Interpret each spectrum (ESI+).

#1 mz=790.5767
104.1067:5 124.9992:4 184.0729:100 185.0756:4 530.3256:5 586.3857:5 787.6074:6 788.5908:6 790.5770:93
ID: Lipid: PC O-38:7 (C46H80NO7P, [M+H]+). Sum composition; the individual chains are not resolved. Elutes at 1045 s.
Peak formulas, by exact mass: m/z 790.5770 C46H81NO7P+ precursor | m/z 586.3857 C31H57NO7P+ | m/z 184.0729 C5H15NO4P+ | m/z 104.1067 C5H14NO+

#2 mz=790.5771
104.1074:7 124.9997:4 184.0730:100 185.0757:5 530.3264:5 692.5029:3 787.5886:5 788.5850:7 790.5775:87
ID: [M+H]+ of PC O-38:7, C46H80NO7P (rule-based lipid annotation). Elutes at 1047 s.
Peak formulas, by exact mass: m/z 790.5775 C46H81NO7P+ precursor | m/z 184.0730 C5H15NO4P+ | m/z 104.1074 C5H14NO+

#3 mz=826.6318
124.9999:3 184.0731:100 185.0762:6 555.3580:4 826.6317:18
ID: Ion formula C47H89NO8P+; adduct and structure open. Estimated probability 0.99. Elutes at 1055 s.
Peak formulas, by exact mass: m/z 826.6317 C47H89NO8P+ precursor | m/z 184.0731 C5H15NO4P+

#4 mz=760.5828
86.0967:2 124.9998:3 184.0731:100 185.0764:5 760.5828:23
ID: phosphatidylcholine; PC 34:1; C42H82NO8P; [M+H]+. Elutes at 1055 s.
Peak formulas, by exact mass: m/z 760.5828 C42H83NO8P+ precursor | m/z 184.0731 C5H15NO4P+

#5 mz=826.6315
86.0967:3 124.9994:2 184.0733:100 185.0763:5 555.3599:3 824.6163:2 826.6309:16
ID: Ion formula C47H89NO8P+; adduct and structure open. Estimated probability 0.99. Elutes at 1061 s.
Peak formulas, by exact mass: m/z 826.6309 C47H89NO8P+ precursor | m/z 184.0733 C5H15NO4P+

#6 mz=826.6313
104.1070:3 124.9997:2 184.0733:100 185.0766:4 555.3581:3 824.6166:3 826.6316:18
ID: Ion formula C47H89NO8P+; adduct and structure open. Estimated probability 0.99. Elutes at 1062 s.
Peak formulas, by exact mass: m/z 826.6316 C47H89NO8P+ precursor | m/z 184.0733 C5H15NO4P+

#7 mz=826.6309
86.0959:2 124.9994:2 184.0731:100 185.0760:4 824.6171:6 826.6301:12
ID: Ion formula C47H89NO8P+; adduct and structure open. Estimated probability 0.99. Elutes at 1072 s.
Peak formulas, by exact mass: m/z 826.6301 C47H89NO8P+ precursor | m/z 184.0731 C5H15NO4P+

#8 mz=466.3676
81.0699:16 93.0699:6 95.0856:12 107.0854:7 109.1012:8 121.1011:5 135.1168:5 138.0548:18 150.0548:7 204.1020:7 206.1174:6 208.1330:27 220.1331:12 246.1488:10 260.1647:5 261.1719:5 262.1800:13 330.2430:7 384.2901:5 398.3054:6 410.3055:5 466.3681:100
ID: Precursor ion composition C31H48NO2+; no structure assigned. Elutes at 1074 s.
Peak formulas, by exact mass: m/z 466.3681 C31H48NO2+ precursor | m/z 410.3055 C27H40NO2+ (C4H8 lost) | m/z 398.3054 C26H40NO2+ (C5H8 lost) | m/z 384.2901 C25H38NO2+ (C6H10 lost) | m/z 330.2430 C21H32NO2+ | m/z 262.1800 C16H24NO2+ | m/z 261.1719 C16H23NO2+• | m/z 260.1647 C16H22NO2+ | m/z 246.1488 C15H20NO2+ | m/z 220.1331 C13H18NO2+ | m/z 208.1330 C12H18NO2+ | m/z 206.1174 C12H16NO2+ | m/z 204.1020 C12H14NO2+ | m/z 150.0548 C8H8NO2+ | m/z 138.0548 C7H8NO2+ | m/z 135.1168 C10H15+ | m/z 121.1011 C9H13+ | m/z 109.1012 C8H13+ | m/z 107.0854 C8H11+ | m/z 95.0856 C7H11+ | m/z 93.0699 C7H9+ | m/z 81.0699 C6H9+

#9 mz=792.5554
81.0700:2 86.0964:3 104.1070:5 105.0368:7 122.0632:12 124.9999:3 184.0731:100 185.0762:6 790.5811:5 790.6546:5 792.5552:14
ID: Ion formula C45H79NO8P+; adduct and structure open. Class: Glycerophospholipids. Estimated probability 0.99. Elutes at 1080 s.
Peak formulas, by exact mass: m/z 792.5552 C45H79NO8P+ precursor | m/z 184.0731 C5H15NO4P+ | m/z 104.1070 C5H14NO+

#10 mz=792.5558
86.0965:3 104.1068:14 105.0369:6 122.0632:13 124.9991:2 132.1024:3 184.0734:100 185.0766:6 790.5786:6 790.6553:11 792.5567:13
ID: Ion formula C45H79NO8P+; adduct and structure open. Estimated probability 0.99. Elutes at 1083 s.
Peak formulas, by exact mass: m/z 792.5567 C45H79NO8P+ precursor | m/z 184.0734 C5H15NO4P+ | m/z 104.1068 C5H14NO+

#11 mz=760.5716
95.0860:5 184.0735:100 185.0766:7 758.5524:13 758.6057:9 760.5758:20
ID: No confident match or formula. Elutes at 1186 s.

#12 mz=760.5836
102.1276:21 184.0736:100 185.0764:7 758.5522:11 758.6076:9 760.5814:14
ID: Level 3: PC 34:1 | C42H82NO8P | [M+H]+. Elutes at 1205 s.
Peak formulas, by exact mass: m/z 760.5814 C42H83NO8P+ precursor | m/z 184.0736 C5H15NO4P+ | m/z 102.1276 C6H16N+

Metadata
Organism or sample type: Ircinia (sponge)
Sample metadata: extract: dichloromethane-methanol (1:1); method: C18 reversed phase, positive ESI, Bruker ImpactII Qq-TOF; setting: Solomon Islands; material: frozen sponge tissue
Study: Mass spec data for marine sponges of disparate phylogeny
Keywords: Marine sponge, Natural products
Repository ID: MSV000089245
